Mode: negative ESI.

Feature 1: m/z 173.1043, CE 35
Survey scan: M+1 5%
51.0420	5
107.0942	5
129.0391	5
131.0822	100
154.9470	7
Likely formula C6H14N4O2 ([M-H]-, ion C6H13N4O2-). (p = 0.96). Eluted at 521 s.
Annotated peaks: 131.0822 C5H11N2O2-
Possible structures for C6H14N4O2 [M-H]- (probability): Arginine, NC(N)=NCCCC(N)C(=O)O 0.15 | other 0.85

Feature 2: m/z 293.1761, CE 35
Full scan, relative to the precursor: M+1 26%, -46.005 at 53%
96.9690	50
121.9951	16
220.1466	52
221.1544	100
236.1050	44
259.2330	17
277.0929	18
Composition C17H25O4-; not identified further. (p = 1.00). Eluted at 524 s.
Annotated peaks: 236.1050 C13H16O4-• | 221.1544 C14H21O2- | 220.1466 C14H20O2-•

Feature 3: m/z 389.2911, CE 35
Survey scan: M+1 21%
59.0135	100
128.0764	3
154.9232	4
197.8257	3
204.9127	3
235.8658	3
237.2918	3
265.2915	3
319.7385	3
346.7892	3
Composition C21H41O6-; not identified further. (p = 0.93). Eluted at 526 s.
Annotated peaks: 59.0135 C2H3O2-

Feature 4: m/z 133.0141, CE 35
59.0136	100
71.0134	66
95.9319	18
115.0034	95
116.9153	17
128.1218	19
Composition C4H5O5-; not identified further. (p = 1.00). Eluted at 524 s.
Annotated peaks: 115.0034 C4H3O4- | 71.0134 C3H3O2- | 59.0136 C2H3O2-

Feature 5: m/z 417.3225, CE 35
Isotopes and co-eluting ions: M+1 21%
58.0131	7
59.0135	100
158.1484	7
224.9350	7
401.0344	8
Composition C23H45O6-; not identified further. (p = 0.92). Eluted at 527 s.
Annotated peaks: 59.0135 C2H3O2-

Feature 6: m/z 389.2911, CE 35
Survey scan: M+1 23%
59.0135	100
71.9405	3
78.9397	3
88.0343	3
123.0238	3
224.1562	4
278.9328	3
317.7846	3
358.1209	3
Composition C21H41O6-; not identified further. (p = 0.93). Eluted at 521 s.
Annotated peaks: 59.0135 C2H3O2-

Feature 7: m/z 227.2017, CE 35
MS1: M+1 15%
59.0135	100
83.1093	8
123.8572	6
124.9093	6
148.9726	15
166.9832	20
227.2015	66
Likely formula C14H28O2 ([M-H]-, ion C14H27O2-). Likely class: Fatty Acyls. (p = 0.93). Eluted at 526 s.
Annotated peaks: 227.2015 C14H27O2- (precursor) | 59.0135 C2H3O2-
Possible structures for C14H28O2 [M-H]- (probability): Dodecyl acetate, CCCCCCCCCCCCOC(C)=O 0.11 | Myristic acid, CCCCCCCCCCCCCC(=O)O 0.10 | other 0.79

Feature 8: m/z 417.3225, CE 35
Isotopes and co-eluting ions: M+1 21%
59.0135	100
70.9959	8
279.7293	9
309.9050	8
Composition C23H45O6-; not identified further. (p = 0.93). Eluted at 520 s.
Annotated peaks: 59.0135 C2H3O2-

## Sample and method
Sample origin: Vibrio cholerae
Mass spectrometer: Thermo Fusion Orbitrap
Study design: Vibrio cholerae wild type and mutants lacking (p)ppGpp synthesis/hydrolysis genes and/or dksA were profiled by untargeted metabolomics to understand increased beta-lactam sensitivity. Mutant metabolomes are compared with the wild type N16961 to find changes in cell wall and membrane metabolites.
Method: hilic neg
Strain: N16961 background
Material: bacterial cells
Project: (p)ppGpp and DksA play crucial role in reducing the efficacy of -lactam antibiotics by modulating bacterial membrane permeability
